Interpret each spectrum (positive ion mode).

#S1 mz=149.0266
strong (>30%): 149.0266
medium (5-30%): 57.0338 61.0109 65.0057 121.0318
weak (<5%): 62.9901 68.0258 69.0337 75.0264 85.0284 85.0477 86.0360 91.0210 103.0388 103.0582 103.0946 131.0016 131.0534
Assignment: Composition C5H9O3S+; not identified further. Estimated probability 0.95. Retention time: 1.7 min.
Fragment ions: 57.0338: C3H5O+ (loss of C2H4O2S); 61.0109: C2H5S+ (loss of C3H4O3); 62.9901: CH3OS+ (loss of C4H6O2); 65.0057: CH5OS+ (loss of C4H4O2); 69.0337: C4H5O+ (loss of CH4O2S); 75.0264: C3H7S+ (loss of C2H2O3); 85.0284: C4H5O2+ (loss of CH4OS); 91.0210: C3H7OS+ (loss of C2H2O2); 103.0388: C4H7O3+ (loss of CH2S); 121.0318: C4H9O2S+ (loss of CO); 149.0266: precursor

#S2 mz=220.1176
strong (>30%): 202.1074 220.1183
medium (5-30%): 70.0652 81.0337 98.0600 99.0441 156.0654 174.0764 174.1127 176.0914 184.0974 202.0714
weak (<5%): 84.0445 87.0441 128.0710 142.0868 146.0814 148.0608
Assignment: Likely formula C9H17NO5 ([M+H]+, ion C9H18NO5+). Estimated probability 0.84. Retention time: 2.0 min.
Fragment ions: 70.0652: C4H8N+ (loss of C5H10O5); 81.0337: C5H5O+ (loss of C4H13NO4); 84.0445: C4H6NO+ (loss of C5H12O4); 87.0441: C4H7O2+ (loss of C5H11NO3); 98.0600: C5H8NO+ (loss of C4H10O4); 99.0441: C5H7O2+ (loss of C4H11NO3); 128.0710: C6H10NO2+ (loss of C3H8O3); 142.0868: C7H12NO2+ (loss of C2H6O3); 146.0814: C6H12NO3+ (loss of C3H6O2); 148.0608: C5H10NO4+ (loss of C4H8O); 156.0654: C7H10NO3+ (loss of C2H8O2); 174.0764: C7H12NO4+ (loss of C2H6O); 174.1127: C8H16NO3+ (loss of CH2O2); 176.0914: C7H14NO4+ (loss of C2H4O); 184.0974: C9H14NO3+ (loss of 2 H2O); 202.1074: C9H16NO4+ (loss of H2O); 220.1183: precursor
Ranked candidates for C9H17NO5 [M+H]+: 0.20 O=C(O)C1CCCN1CC(O)C(O)CO; 0.05 CC(C)C(NC(C(=O)O)C(C)O)C(=O)O; 0.75 other

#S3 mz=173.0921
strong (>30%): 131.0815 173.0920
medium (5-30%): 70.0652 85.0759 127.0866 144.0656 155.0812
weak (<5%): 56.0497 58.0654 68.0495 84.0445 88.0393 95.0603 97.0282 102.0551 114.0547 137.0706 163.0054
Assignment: Likely formula C7H12N2O3 ([M+H]+, ion C7H13N2O3+). Class: Carboxylic acids and derivatives. Estimated probability 0.86. Retention time: 1.9 min.
Fragment ions: 68.0495: C4H6N+ (loss of C3H7NO3); 70.0652: C4H8N+ (loss of C3H5NO3); 84.0445: C4H6NO+ (loss of C3H7NO2); 85.0759: C4H9N2+ (loss of C3H4O3); 95.0603: C5H7N2+ (loss of C2H6O3); 102.0551: C4H8NO2+ (loss of C3H5NO); 114.0547: C5H8NO2+ (loss of C2H5NO); 127.0866: C6H11N2O+ (loss of CH2O2); 131.0815: C5H11N2O2+ (loss of C2H2O); 144.0656: C6H10NO3+ (loss of CH3N); 155.0812: C7H11N2O2+ (loss of H2O); 173.0920: precursor

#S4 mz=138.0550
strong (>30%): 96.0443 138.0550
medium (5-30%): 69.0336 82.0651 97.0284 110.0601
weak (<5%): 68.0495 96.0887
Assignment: Composition C7H8NO2+; not identified further. Estimated probability 1.00. Retention time: 1.9 min.
Fragment ions: 69.0336: C4H5O+ (loss of C3H3NO); 82.0651: C5H8N+ (loss of C2O2); 96.0443: C5H6NO+ (loss of C2H2O); 97.0284: C5H5O2+ (loss of C2H3N); 110.0601: C6H8NO+ (loss of CO); 138.0550: precursor

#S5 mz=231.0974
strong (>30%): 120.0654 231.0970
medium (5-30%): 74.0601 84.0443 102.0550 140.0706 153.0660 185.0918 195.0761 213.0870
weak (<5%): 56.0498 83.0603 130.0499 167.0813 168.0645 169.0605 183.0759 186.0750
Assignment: Composition C9H15N2O5+; not identified further. Class: Carboxylic acids and derivatives. Estimated probability 1.00. Retention time: 1.8 min.
Fragment ions: 56.0498: C3H6N+ (loss of C6H9NO5); 74.0601: C3H8NO+ (loss of C6H7NO4); 83.0603: C4H7N2+ (loss of C5H8O5); 84.0443: C4H6NO+ (loss of C5H9NO4); 102.0550: C4H8NO2+ (loss of C5H7NO3); 120.0654: C4H10NO3+ (loss of C5H5NO2); 130.0499: C5H8NO3+ (loss of C4H7NO2); 140.0706: C7H10NO2+ (loss of C2H5NO3); 153.0660: C7H9N2O2+ (loss of C2H6O3); 167.0813: C8H11N2O2+ (loss of CH2O2 + H2O); 168.0645: C8H10NO3+ (loss of CH5NO2); 169.0605: C7H9N2O3+ (loss of C2H6O2); 183.0759: C8H11N2O3+ (loss of CH4O2); 185.0918: C8H13N2O3+ (loss of CH2O2); 195.0761: C9H11N2O3+ (loss of 2 H2O); 213.0870: C9H13N2O4+ (loss of H2O); 231.0970: precursor

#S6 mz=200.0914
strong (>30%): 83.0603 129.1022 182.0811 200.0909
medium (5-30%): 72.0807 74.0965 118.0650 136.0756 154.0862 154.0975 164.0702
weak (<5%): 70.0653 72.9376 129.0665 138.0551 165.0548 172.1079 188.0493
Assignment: Composition C9H14NO4+; not identified further. Estimated probability 0.97. Retention time: 1.9 min.
Fragment ions: 72.0807: C4H10N+ (loss of C5H4O4); 118.0650: C8H8N+ (loss of CH6O4); 136.0756: C8H10NO+ (loss of CH2O2 + H2O); 154.0862: C8H12NO2+ (loss of CH2O2); 164.0702: C9H10NO2+ (loss of 2 H2O); 182.0811: C9H12NO3+ (loss of H2O); 200.0909: precursor

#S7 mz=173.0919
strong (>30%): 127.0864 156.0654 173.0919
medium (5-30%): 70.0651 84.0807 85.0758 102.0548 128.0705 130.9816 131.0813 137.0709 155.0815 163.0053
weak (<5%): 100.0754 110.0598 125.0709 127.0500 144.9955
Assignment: Composition C7H13N2O3+; not identified further. Estimated probability 0.99. Retention time: 2.0 min.
Fragment ions: 70.0651: C4H8N+ (loss of C3H5NO3); 84.0807: C5H10N+ (loss of C2H3NO3); 85.0758: C4H9N2+ (loss of C3H4O3); 100.0754: C5H10NO+ (loss of C2H3NO2); 102.0548: C4H8NO2+ (loss of C3H5NO); 110.0598: C6H8NO+ (loss of CH5NO2); 125.0709: C6H9N2O+ (loss of CH4O2); 127.0500: C5H7N2O2+ (loss of C2H6O); 127.0864: C6H11N2O+ (loss of CH2O2); 128.0705: C6H10NO2+ (loss of CH3NO); 131.0813: C5H11N2O2+ (loss of C2H2O); 137.0709: C7H9N2O+ (loss of 2 H2O); 155.0815: C7H11N2O2+ (loss of H2O); 156.0654: C7H10NO3+ (loss of NH3); 173.0919: precursor

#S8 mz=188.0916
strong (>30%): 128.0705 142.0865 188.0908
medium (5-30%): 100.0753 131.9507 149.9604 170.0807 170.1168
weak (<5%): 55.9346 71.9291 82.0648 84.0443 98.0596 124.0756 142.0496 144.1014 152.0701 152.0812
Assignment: Likely formula C8H13NO4 ([M+H]+, ion C8H14NO4+). Estimated probability 0.72. Retention time: 2.1 min.
Fragment ions: 82.0648: C5H8N+ (loss of C3H6O4); 84.0443: C4H6NO+ (loss of C4H8O3); 98.0596: C5H8NO+ (loss of C3H6O3); 100.0753: C5H10NO+ (loss of C3H4O3); 124.0756: C7H10NO+ (loss of CH2O2 + H2O); 128.0705: C6H10NO2+ (loss of C2H4O2); 142.0496: C6H8NO3+ (loss of C2H6O); 142.0865: C7H12NO2+ (loss of CH2O2); 144.1014: C7H14NO2+ (loss of CO2); 152.0701: C8H10NO2+ (loss of 2 H2O); 170.0807: C8H12NO3+ (loss of H2O); 188.0908: precursor

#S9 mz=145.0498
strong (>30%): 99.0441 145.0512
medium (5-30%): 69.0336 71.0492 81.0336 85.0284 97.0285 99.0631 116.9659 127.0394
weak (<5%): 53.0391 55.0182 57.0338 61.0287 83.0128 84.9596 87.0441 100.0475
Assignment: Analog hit: Monomethyl glutaric acid | COC(=O)CCCC(=O)O | [M+H-H2O]+ | delta +15.9949 | +O. (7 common, 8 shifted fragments) That gives C6H9O4+. Probably an extra oxygen (hydroxylated or oxidized form); the site is not known. The formula is firmer than the structure. Retention time: 1.9 min.
Fragment ions: 53.0391: C4H5+ (loss of C2H4O4); 55.0182: C3H3O+ (loss of C3H6O3); 57.0338: C3H5O+ (loss of C3H4O3); 61.0287: C2H5O2+ (loss of C4H4O2); 69.0336: C4H5O+ (loss of C2H4O3); 71.0492: C4H7O+ (loss of C2H2O3); 81.0336: C5H5O+ (loss of CH2O2 + H2O); 85.0284: C4H5O2+ (loss of C2H4O2); 87.0441: C4H7O2+ (loss of C2H2O2); 97.0285: C5H5O2+ (loss of CH4O2); 99.0441: C5H7O2+ (loss of CH2O2); 127.0394: C6H7O3+ (loss of H2O); 145.0512: precursor

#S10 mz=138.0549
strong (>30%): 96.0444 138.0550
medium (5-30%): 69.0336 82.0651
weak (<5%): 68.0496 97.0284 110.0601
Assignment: Composition C7H8NO2+; not identified further. Estimated probability 1.00. Retention time: 1.8 min.
Fragment ions: 69.0336: C4H5O+ (loss of C3H3NO); 82.0651: C5H8N+ (loss of C2O2); 96.0444: C5H6NO+ (loss of C2H2O); 97.0284: C5H5O2+ (loss of C2H3N); 110.0601: C6H8NO+ (loss of CO); 138.0550: precursor

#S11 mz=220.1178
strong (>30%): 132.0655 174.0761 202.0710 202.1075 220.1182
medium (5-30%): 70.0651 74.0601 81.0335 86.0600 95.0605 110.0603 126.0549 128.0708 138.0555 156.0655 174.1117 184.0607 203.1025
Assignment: Likely formula C9H17NO5 ([M+H]+, ion C9H18NO5+). Estimated probability 0.93. Retention time: 1.8 min.
Fragment ions: 70.0651: C4H8N+ (loss of C5H10O5); 74.0601: C3H8NO+ (loss of C6H10O4); 81.0335: C5H5O+ (loss of C4H13NO4); 86.0600: C4H8NO+ (loss of C5H10O4); 110.0603: C6H8NO+ (loss of C3H10O4); 126.0549: C6H8NO2+ (loss of C3H10O3); 128.0708: C6H10NO2+ (loss of C3H8O3); 132.0655: C5H10NO3+ (loss of C4H8O2); 138.0555: C7H8NO2+ (loss of C2H10O3); 156.0655: C7H10NO3+ (loss of C2H8O2); 174.0761: C7H12NO4+ (loss of C2H6O); 174.1117: C8H16NO3+ (loss of CH2O2); 202.1075: C9H16NO4+ (loss of H2O); 220.1182: precursor
Ranked candidates for C9H17NO5 [M+H]+: 0.07 Hyacinthacine c4, CC1C(O)C(O)C2C(O)C(O)C(CO)N12; 0.07 CC(C)C(NC(C(=O)O)C(C)O)C(=O)O; 0.04 O=C(O)C1CCCN1CC(O)C(O)CO; 0.82 other

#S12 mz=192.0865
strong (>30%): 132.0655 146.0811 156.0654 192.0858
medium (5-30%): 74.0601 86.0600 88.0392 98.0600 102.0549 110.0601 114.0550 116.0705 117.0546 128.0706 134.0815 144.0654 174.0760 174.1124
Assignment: Likely formula C7H13NO5 ([M+H]+, ion C7H14NO5+). Class: Carboxylic acids and derivatives. Estimated probability 0.93. Retention time: 1.8 min.
Fragment ions: 74.0601: C3H8NO+ (loss of C4H6O4); 86.0600: C4H8NO+ (loss of C3H6O4); 88.0392: C3H6NO2+ (loss of C4H8O3); 98.0600: C5H8NO+ (loss of C2H6O4); 102.0549: C4H8NO2+ (loss of C3H6O3); 110.0601: C6H8NO+ (loss of CH6O4); 114.0550: C5H8NO2+ (loss of C2H6O3); 116.0705: C5H10NO2+ (loss of C2H4O3); 117.0546: C5H9O3+ (loss of C2H5NO2); 128.0706: C6H10NO2+ (loss of CH2O2 + H2O); 132.0655: C5H10NO3+ (loss of C2H4O2); 134.0815: C5H12NO3+ (loss of C2H2O2); 144.0654: C6H10NO3+ (loss of CH4O2); 146.0811: C6H12NO3+ (loss of CH2O2); 156.0654: C7H10NO3+ (loss of 2 H2O); 174.0760: C7H12NO4+ (loss of H2O); 192.0858: precursor
Ranked candidates for C7H13NO5 [M+H]+: 0.08 CC(NC(C(=O)O)C(C)O)C(=O)O; 0.04 2-(2-carboxyethylamino)-3-hydroxybutanoic acid, CC(O)C(NCCC(=O)O)C(=O)O; 0.04 CC(CC(=O)O)NC(CO)C(=O)O; 0.04 2-(2-hydroxypropylamino)butanedioic acid, CC(O)CNC(CC(=O)O)C(=O)O; 0.80 other

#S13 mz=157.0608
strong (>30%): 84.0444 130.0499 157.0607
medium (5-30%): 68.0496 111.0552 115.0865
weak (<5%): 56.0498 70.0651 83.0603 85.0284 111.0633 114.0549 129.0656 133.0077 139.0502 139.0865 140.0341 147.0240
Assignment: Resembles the [M+H]+ spectrum of N-carbamyl-glutamine (NC(=O)NC(CCC(=O)O)C(=O)O, m/z 191.0662); the precursor differs by -H2O2. (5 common, 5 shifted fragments) Ion C6H9N2O3+, neutral C6H8N2O3. Treat the relationship as a lead only. Retention time: 1.8 min.
Fragment ions: 56.0498: C3H6N+ (loss of C3H3NO3); 68.0496: C4H6N+ (loss of C2H3NO3); 84.0444: C4H6NO+ (loss of C2H3NO2); 85.0284: C4H5O2+ (loss of C2H4N2O); 111.0552: C5H7N2O+ (loss of CH2O2); 114.0549: C5H8NO2+ (loss of HNCO); 130.0499: C5H8NO3+ (loss of HCN); 139.0502: C6H7N2O2+ (loss of H2O); 157.0607: precursor

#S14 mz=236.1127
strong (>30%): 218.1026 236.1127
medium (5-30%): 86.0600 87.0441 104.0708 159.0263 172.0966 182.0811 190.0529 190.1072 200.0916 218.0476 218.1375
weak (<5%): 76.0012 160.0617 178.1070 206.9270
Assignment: Likely formula C9H17NO6 ([M+H]+, ion C9H18NO6+). Estimated probability 0.89. Retention time: 2.1 min.
Fragment ions: 86.0600: C4H8NO+ (loss of C5H10O5); 87.0441: C4H7O2+ (loss of C5H11NO4); 104.0708: C4H10NO2+ (loss of C5H8O4); 172.0966: C8H14NO3+ (loss of CH2O2 + H2O); 178.1070: C7H16NO4+ (loss of C2H2O2); 182.0811: C9H12NO3+ (loss of 3 H2O); 190.1072: C8H16NO4+ (loss of CH2O2); 200.0916: C9H14NO4+ (loss of 2 H2O); 218.1026: C9H16NO5+ (loss of H2O); 236.1127: precursor

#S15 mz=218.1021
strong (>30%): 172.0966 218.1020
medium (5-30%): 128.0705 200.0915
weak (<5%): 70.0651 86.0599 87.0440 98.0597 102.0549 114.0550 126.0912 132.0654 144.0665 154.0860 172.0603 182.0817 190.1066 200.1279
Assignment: Likely formula C9H15NO5 ([M+H]+, ion C9H16NO5+). Class: Carboxylic acids and derivatives. Estimated probability 0.72. Retention time: 2.0 min.
Fragment ions: 70.0651: C4H8N+ (loss of C5H8O5); 86.0599: C4H8NO+ (loss of C5H8O4); 87.0440: C4H7O2+ (loss of C5H9NO3); 98.0597: C5H8NO+ (loss of C4H8O4); 102.0549: C4H8NO2+ (loss of C5H8O3); 128.0705: C6H10NO2+ (loss of C3H6O3); 132.0654: C5H10NO3+ (loss of C4H6O2); 154.0860: C8H12NO2+ (loss of CH2O2 + H2O); 172.0603: C7H10NO4+ (loss of C2H6O); 172.0966: C8H14NO3+ (loss of CH2O2); 182.0817: C9H12NO3+ (loss of 2 H2O); 190.1066: C8H16NO4+ (loss of CO); 200.0915: C9H14NO4+ (loss of H2O); 218.1020: precursor
Ranked candidates: 0.07 CC(C(=O)O)N1CC(O)C(O)C(O)C1CO as [M+H-H2O]+; 0.06 O=C(O)C1CCC(O)C2C(O)C(O)CN12 as [M+H]+; 0.87 other

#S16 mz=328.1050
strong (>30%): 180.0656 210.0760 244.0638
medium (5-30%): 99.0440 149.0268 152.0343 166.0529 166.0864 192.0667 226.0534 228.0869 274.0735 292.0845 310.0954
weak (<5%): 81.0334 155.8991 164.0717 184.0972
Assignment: Likely formula C11H21NO8S ([M+H]+, ion C11H22NO8S+). Class: Carboxylic acids and derivatives. Estimated probability 0.91. Retention time: 1.9 min.
Fragment ions: 99.0440: C5H7O2+; 149.0268: C5H9O3S+ (loss of C6H13NO5); 152.0343: C7H6NO3+ (loss of C4H16O5S); 166.0529: C5H12NO3S+ (loss of C6H10O5); 166.0864: C9H12NO2+ (loss of C2H10O6S); 180.0656: C9H10NO3+ (loss of C2H12O5S); 210.0760: C10H12NO4+ (loss of CH10O4S); 226.0534: C10H12NO3S+ (loss of CH10O5); 228.0869: C10H14NO5+ (loss of CH8O3S); 244.0638: C10H14NO4S+ (loss of CH8O4); 274.0735: C11H16NO5S+ (loss of 3 H2O); 292.0845: C11H18NO6S+ (loss of 2 H2O); 310.0954: C11H20NO7S+ (loss of H2O)
Ranked candidates for C11H21NO8S [M+H]+: 0.13 CS(=O)CCC(NCC(=O)C(O)C(O)C(O)CO)C(=O)O (in silico); 0.87 other

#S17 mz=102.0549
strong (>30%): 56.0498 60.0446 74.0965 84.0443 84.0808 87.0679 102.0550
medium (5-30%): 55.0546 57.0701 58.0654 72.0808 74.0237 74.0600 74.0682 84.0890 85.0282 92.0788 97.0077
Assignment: Composition C4H8NO2+; not identified further. Estimated probability 1.00. Retention time: 2.1 min.
Fragment ions: 56.0498: C3H6N+ (loss of CH2O2); 58.0654: C3H8N+ (loss of CO2); 60.0446: C2H6NO+ (loss of C2H2O); 74.0237: C2H4NO2+ (loss of C2H4); 74.0600: C3H8NO+ (loss of CO); 84.0443: C4H6NO+ (loss of H2O); 85.0282: C4H5O2+ (loss of NH3); 102.0550: precursor

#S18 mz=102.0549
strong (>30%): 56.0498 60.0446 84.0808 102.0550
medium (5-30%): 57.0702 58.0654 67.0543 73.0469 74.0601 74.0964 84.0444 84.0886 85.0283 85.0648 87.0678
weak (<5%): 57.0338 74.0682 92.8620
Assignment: Composition C4H8NO2+; not identified further. Estimated probability 0.99. Retention time: 1.9 min.
Fragment ions: 56.0498: C3H6N+ (loss of CH2O2); 58.0654: C3H8N+ (loss of CO2); 60.0446: C2H6NO+ (loss of C2H2O); 74.0601: C3H8NO+ (loss of CO); 84.0444: C4H6NO+ (loss of H2O); 85.0283: C4H5O2+ (loss of NH3); 102.0550: precursor

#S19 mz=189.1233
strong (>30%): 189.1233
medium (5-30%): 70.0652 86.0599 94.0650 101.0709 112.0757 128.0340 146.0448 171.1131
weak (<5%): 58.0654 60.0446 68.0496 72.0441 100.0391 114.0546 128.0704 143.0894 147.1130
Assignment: Likely formula C8H16N2O3 ([M+H]+, ion C8H17N2O3+). Estimated probability 0.82. Retention time: 1.9 min.
Fragment ions: 58.0654: C3H8N+ (loss of C5H9NO3); 60.0446: C2H6NO+ (loss of C6H11NO2); 68.0496: C4H6N+ (loss of C4H11NO3); 70.0652: C4H8N+ (loss of C4H9NO3); 72.0441: C3H6NO+ (loss of C5H11NO2); 86.0599: C4H8NO+ (loss of C4H9NO2); 94.0650: C6H8N+ (loss of C2H9NO3); 100.0391: C4H6NO2+ (loss of C4H11NO); 101.0709: C4H9N2O+ (loss of C4H8O2); 112.0757: C6H10NO+ (loss of C2H7NO2); 114.0546: C5H8NO2+ (loss of C3H9NO); 128.0704: C6H10NO2+ (loss of C2H7NO); 147.1130: C6H15N2O2+ (loss of C2H2O); 171.1131: C8H15N2O2+ (loss of H2O); 189.1233: precursor

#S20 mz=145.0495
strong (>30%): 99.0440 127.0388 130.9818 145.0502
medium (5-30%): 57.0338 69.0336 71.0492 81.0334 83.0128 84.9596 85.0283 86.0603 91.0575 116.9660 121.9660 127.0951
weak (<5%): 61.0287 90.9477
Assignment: Composition C6H9O4+; not identified further. Estimated probability 1.00. Retention time: 2.0 min.
Fragment ions: 57.0338: C3H5O+ (loss of C3H4O3); 61.0287: C2H5O2+ (loss of C4H4O2); 69.0336: C4H5O+ (loss of C2H4O3); 71.0492: C4H7O+ (loss of C2H2O3); 81.0334: C5H5O+ (loss of CH2O2 + H2O); 83.0128: C4H3O2+ (loss of C2H6O2); 85.0283: C4H5O2+ (loss of C2H4O2); 99.0440: C5H7O2+ (loss of CH2O2); 127.0388: C6H7O3+ (loss of H2O); 145.0502: precursor

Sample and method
Organism: Homo sapiens
Preparation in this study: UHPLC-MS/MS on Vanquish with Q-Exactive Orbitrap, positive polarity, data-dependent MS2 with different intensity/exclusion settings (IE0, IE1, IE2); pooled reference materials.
Treatment: vegan diet
Method: LC-MS/MS positive, data-dependent MS2 setting IE1
Extract: wet
Material: stool
Data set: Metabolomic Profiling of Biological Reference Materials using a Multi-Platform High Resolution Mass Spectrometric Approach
